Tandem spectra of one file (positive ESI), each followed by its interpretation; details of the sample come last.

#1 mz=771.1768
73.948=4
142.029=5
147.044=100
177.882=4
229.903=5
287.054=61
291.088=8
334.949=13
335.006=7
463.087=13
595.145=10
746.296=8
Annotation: Ion C36H35O19+, likely [M+H]+ of C36H34O19; structure open. Likely class: Flavonoids. (p = 0.95). It comes off at 4.7 min.
Candidates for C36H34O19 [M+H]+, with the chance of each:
  O=C(C=Cc1ccc(O)cc1)OCC1OC(Oc2c(-c3ccc(O)cc3)oc3cc(OC4OC(C(=O)O)C(O)C(O)C4O)cc(O)c3c2=O)C(O)C(O)C1O (in silico): 0.10
  none of these: 0.90
Assigned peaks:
  m/z 147.044 C9H7O2+
  m/z 287.054 C15H11O6+
  m/z 291.088 C15H15O6+
  m/z 463.087 C21H19O12+
  m/z 595.145 C30H27O13+ (C6H8O6 lost)

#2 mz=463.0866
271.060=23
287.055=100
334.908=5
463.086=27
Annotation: Ion formula C21H19O12+; adduct and structure open. Likely class: Flavonoids. (p = 1.00). It comes off at 5.0 min.
Candidates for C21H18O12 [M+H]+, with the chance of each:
  Scutellarein-7-glucuronide, O=C(O)C1OC(Oc2cc3oc(-c4ccc(O)cc4)cc(=O)c3c(O)c2O)C(O)C(O)C1O: 0.16
  O=C(O)C1OC(Oc2c(-c3ccc(O)c(O)c3)oc3cccc(O)c3c2=O)C(O)C(O)C1O: 0.04
  O=C(O)C1OC(Oc2cc(O)c3c(=O)cc(-c4cccc(O)c4O)oc3c2)C(O)C(O)C1O: 0.03
  none of these: 0.77
Assigned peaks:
  m/z 271.060 C15H11O5+ (C6H8O7 lost)
  m/z 287.055 C15H11O6+ (C6H8O6 lost)
  m/z 463.086 C21H19O12+ (precursor)

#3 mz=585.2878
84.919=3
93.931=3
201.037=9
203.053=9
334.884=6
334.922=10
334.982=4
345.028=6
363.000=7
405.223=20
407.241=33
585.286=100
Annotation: Ion C27H46NaO12+, likely [M+Na]+ of C27H46O12; structure open. Likely class: Prenol lipids. (p = 0.94). It comes off at 5.1 min.
Assigned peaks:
  m/z 201.037 C6H10NaO6+
  m/z 203.053 C6H12NaO6+
  m/z 405.223 C21H34NaO6+ (C6H12O6 lost)
  m/z 407.241 C21H36NaO6+ (C6H10O6 lost)
  m/z 585.286 C27H46NaO12+ (precursor)

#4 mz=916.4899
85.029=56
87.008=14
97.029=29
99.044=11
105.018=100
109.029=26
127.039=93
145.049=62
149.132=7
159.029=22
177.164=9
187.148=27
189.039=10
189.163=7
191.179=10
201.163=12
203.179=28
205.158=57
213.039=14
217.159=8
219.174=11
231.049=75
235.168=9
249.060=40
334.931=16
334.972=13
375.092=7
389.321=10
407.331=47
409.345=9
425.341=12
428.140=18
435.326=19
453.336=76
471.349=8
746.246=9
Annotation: Ion C45H74NO18+, likely [M+NH4]+ of C45H70O18; structure open. (p = 0.98). It comes off at 5.5 min.
Assigned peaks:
  m/z 85.029 C4H5O2+
  m/z 87.008 C3H3O3+
  m/z 97.029 C5H5O2+
  m/z 99.044 C5H7O2+
  m/z 105.018 C3H5O4+
  m/z 109.029 C6H5O2+
  m/z 127.039 C6H7O3+
  m/z 145.049 C6H9O4+
  m/z 149.132 C11H17+
  m/z 159.029 C6H7O5+
  m/z 177.164 C13H21+
  m/z 187.148 C14H19+
  m/z 189.039 C7H9O6+
  m/z 191.179 C14H23+
  m/z 201.163 C15H21+
  m/z 203.179 C15H23+
  m/z 205.158 C14H21O+
  m/z 213.039 C9H9O6+
  m/z 217.159 C15H21O+
  m/z 219.174 C15H23O+
  m/z 231.049 C9H11O7+
  m/z 249.060 C9H13O8+
  m/z 334.972 C6H7O16+
  m/z 375.092 C15H19O11+
  m/z 389.321 C29H41+
  m/z 407.331 C29H43O+
  m/z 425.341 C29H45O2+
  m/z 428.140 C15H26NO13+
  m/z 435.326 C30H43O2+
  m/z 453.336 C30H45O3+
  m/z 471.349 C30H47O4+

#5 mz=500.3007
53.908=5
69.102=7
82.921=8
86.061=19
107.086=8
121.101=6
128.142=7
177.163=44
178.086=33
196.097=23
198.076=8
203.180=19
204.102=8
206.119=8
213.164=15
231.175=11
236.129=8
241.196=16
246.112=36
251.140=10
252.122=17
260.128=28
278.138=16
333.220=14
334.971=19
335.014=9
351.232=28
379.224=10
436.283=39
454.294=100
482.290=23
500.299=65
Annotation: Ion formula C29H42NO6+; adduct and structure open. (p = 0.91). It comes off at 5.5 min.
Assigned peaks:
  m/z 86.061 C4H8NO+
  m/z 107.086 C8H11+
  m/z 121.101 C9H13+
  m/z 177.163 C13H21+
  m/z 178.086 C10H12NO2+
  m/z 196.097 C10H14NO3+
  m/z 198.076 C9H12NO4+
  m/z 203.180 C15H23+
  m/z 204.102 C12H14NO2+
  m/z 213.164 C16H21+
  m/z 231.175 C16H23O+
  m/z 236.129 C13H18NO3+
  m/z 241.196 C18H25+
  m/z 246.112 C14H16NO3+
  m/z 260.128 C15H18NO3+
  m/z 278.138 C15H20NO4+
  m/z 333.220 C24H29O+ (C5H13NO5 lost)
  m/z 351.232 C24H31O2+ (C5H11NO4 lost)
  m/z 454.294 C28H40NO4+ (CH2O2 lost)
  m/z 482.290 C29H40NO5+ (H2O lost)
  m/z 500.299 C29H42NO6+ (precursor)

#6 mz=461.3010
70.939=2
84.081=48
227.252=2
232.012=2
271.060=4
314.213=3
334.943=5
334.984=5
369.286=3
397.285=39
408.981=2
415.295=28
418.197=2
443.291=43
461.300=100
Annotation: Formula C26H40N2O5 ([M+H]+), rings plus double bonds: 8. No structure assigned. It comes off at 5.6 min.
Assigned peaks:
  m/z 84.081 C5H10N+
  m/z 314.213 C20H28NO2+ (C6H13NO3 lost)
  m/z 397.285 C25H37N2O2+ (CH2O2 + H2O lost)
  m/z 415.295 C25H39N2O3+ (CH2O2 lost)
  m/z 443.291 C26H39N2O4+ (H2O lost)
  m/z 461.300 C26H41N2O5+ (precursor)

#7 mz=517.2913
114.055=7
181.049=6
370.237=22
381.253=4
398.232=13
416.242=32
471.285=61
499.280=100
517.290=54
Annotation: Level 4: C28H40N2O7 | [M+H]+. It comes off at 5.6 min.
Assigned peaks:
  m/z 114.055 C5H8NO2+
  m/z 181.049 C9H9O4+
  m/z 370.237 C23H32NO3+ (C5H9NO4 lost)
  m/z 381.253 C24H33N2O2+ (C4H8O5 lost)
  m/z 398.232 C24H32NO4+ (C4H9NO3 lost)
  m/z 416.242 C24H34NO5+ (C4H7NO2 lost)
  m/z 471.285 C27H39N2O5+ (CH2O2 lost)
  m/z 499.280 C28H39N2O6+ (H2O lost)
  m/z 517.290 C28H41N2O7+ (precursor)

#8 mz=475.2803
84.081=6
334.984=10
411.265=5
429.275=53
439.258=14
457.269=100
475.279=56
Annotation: Best ion formula, uncertain: C26H39N2O6+. (p = 0.53). It comes off at 5.6 min.
Assigned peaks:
  m/z 84.081 C5H10N+
  m/z 411.265 C25H35N2O3+ (CH2O2 + H2O lost)
  m/z 429.275 C25H37N2O4+ (CH2O2 lost)
  m/z 439.258 C26H35N2O4+ (2 H2O lost)
  m/z 457.269 C26H37N2O5+ (H2O lost)
  m/z 475.279 C26H39N2O6+ (precursor)

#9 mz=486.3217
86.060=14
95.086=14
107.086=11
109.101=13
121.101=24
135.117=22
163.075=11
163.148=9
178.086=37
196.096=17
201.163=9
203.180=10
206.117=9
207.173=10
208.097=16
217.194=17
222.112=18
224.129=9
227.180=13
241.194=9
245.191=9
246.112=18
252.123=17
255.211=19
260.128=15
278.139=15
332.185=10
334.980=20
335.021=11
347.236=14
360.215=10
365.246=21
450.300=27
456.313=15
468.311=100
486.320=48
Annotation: Precursor ion composition C29H44NO5+; no structure assigned. It comes off at 5.7 min.
Assigned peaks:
  m/z 86.060 C4H8NO+
  m/z 95.086 C7H11+
  m/z 107.086 C8H11+
  m/z 109.101 C8H13+
  m/z 121.101 C9H13+
  m/z 135.117 C10H15+
  m/z 163.075 C10H11O2+
  m/z 163.148 C12H19+
  m/z 178.086 C10H12NO2+
  m/z 196.096 C10H14NO3+
  m/z 201.163 C15H21+
  m/z 203.180 C15H23+
  m/z 206.117 C12H16NO2+
  m/z 208.097 C11H14NO3+
  m/z 222.112 C12H16NO3+
  m/z 224.129 C12H18NO3+
  m/z 227.180 C17H23+
  m/z 241.194 C18H25+
  m/z 245.191 C17H25O+
  m/z 246.112 C14H16NO3+
  m/z 252.123 C13H18NO4+
  m/z 255.211 C19H27+
  m/z 260.128 C15H18NO3+
  m/z 278.139 C15H20NO4+
  m/z 332.185 C19H26NO4+ (C10H18O lost)
  m/z 360.215 C21H30NO4+ (C8H14O lost)
  m/z 365.246 C25H33O2+ (C4H11NO3 lost)
  m/z 450.300 C29H40NO3+ (2 H2O lost)
  m/z 456.313 C28H42NO4+ (CH2O lost)
  m/z 468.311 C29H42NO4+ (H2O lost)
  m/z 486.320 C29H44NO5+ (precursor)

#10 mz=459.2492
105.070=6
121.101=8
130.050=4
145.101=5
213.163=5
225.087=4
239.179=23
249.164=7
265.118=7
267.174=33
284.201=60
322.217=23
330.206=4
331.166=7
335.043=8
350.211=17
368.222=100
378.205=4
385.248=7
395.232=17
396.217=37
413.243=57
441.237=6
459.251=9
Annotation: Best ion formula, uncertain: C25H35N2O6+. (p = 0.85). It comes off at 6.0 min.
Assigned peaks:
  m/z 105.070 C8H9+
  m/z 121.101 C9H13+
  m/z 130.050 C5H8NO3+
  m/z 145.101 C11H13+
  m/z 213.163 C16H21+
  m/z 225.087 C10H13N2O4+
  m/z 239.179 C18H23+
  m/z 249.164 C19H21+
  m/z 265.118 C13H17N2O4+ (C12H18O2 lost)
  m/z 267.174 C19H23O+ (C6H12N2O5 lost)
  m/z 284.201 C19H26NO+ (C6H9NO5 lost)
  m/z 322.217 C22H28NO+ (C3H7NO5 lost)
  m/z 330.206 C20H28NO3+ (C5H7NO3 lost)
  m/z 331.166 C18H23N2O4+ (C7H12O2 lost)
  m/z 350.211 C23H28NO2+ (C2H7NO4 lost)
  m/z 368.222 C23H30NO3+ (C2H5NO3 lost)
  m/z 378.205 C24H28NO3+ (CH7NO3 lost)
  m/z 385.248 C23H33N2O3+ (C2H2O3 lost)
  m/z 395.232 C24H31N2O3+ (CH2O2 + H2O lost)
  m/z 396.217 C24H30NO4+ (CH5NO2 lost)
  m/z 413.243 C24H33N2O4+ (CH2O2 lost)
  m/z 441.237 C25H33N2O5+ (H2O lost)
  m/z 459.251 C25H35N2O6+ (precursor)

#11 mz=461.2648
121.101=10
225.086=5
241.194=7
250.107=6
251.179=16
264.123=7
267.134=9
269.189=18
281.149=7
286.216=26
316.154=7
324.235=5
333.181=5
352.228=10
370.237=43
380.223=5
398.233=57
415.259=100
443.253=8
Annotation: Ion C25H37N2O6+, likely [M+H]+ of C25H36N2O6; structure open. Likely class: Carboxylic acids and derivatives. (p = 0.84). It comes off at 6.2 min.
Assigned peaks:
  m/z 121.101 C9H13+
  m/z 225.086 C10H13N2O4+
  m/z 241.194 C18H25+
  m/z 250.107 C13H16NO4+
  m/z 251.179 C19H23+
  m/z 264.123 C14H18NO4+ (C11H19NO2 lost)
  m/z 267.134 C13H19N2O4+ (C12H18O2 lost)
  m/z 269.189 C19H25O+ (C6H12N2O5 lost)
  m/z 281.149 C14H21N2O4+ (C11H16O2 lost)
  m/z 286.216 C19H28NO+ (C6H9NO5 lost)
  m/z 316.154 C18H22NO4+ (C7H15NO2 lost)
  m/z 333.181 C18H25N2O4+ (C7H12O2 lost)
  m/z 352.228 C23H30NO2+ (C2H7NO4 lost)
  m/z 370.237 C23H32NO3+ (C2H5NO3 lost)
  m/z 380.223 C24H30NO3+ (CH7NO3 lost)
  m/z 398.233 C24H32NO4+ (CH5NO2 lost)
  m/z 415.259 C24H35N2O4+ (CH2O2 lost)
  m/z 443.253 C25H35N2O5+ (H2O lost)

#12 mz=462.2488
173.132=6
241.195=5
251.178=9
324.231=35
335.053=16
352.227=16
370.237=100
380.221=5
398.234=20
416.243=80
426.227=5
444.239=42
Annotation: Ion C25H36NO7+, likely [M+H]+ of C25H35NO7; structure open. Likely class: Carboxylic acids and derivatives. (p = 0.71). It comes off at 6.4 min.
Candidates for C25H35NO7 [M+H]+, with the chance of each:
  CC1(C(=O)O)CCCC2(C)C1CCC1(C)C3=C(CCC12)CN(C(CCC(=O)O)C(=O)O)C3=O (in silico): 0.18
  CC1(C(=O)O)CCCC2(C)C1CCC1(C)C3=C(CCC12)C(=O)N(C(CCC(=O)O)C(=O)O)C3 (in silico): 0.05
  none of these: 0.77
Assigned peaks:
  m/z 173.132 C13H17+
  m/z 241.195 C18H25+
  m/z 324.231 C22H30NO+ (C3H6O6 lost)
  m/z 352.227 C23H30NO2+ (C2H6O5 lost)
  m/z 370.237 C23H32NO3+ (C2H4O4 lost)
  m/z 380.221 C24H30NO3+ (CH6O4 lost)
  m/z 398.234 C24H32NO4+ (CH2O2 + H2O lost)
  m/z 416.243 C24H34NO5+ (CH2O2 lost)
  m/z 426.227 C25H32NO5+ (2 H2O lost)
  m/z 444.239 C25H34NO6+ (H2O lost)

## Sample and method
Source: Salvia nemorosa
Mass spectrometer: Orbitrap Fusion
Sample: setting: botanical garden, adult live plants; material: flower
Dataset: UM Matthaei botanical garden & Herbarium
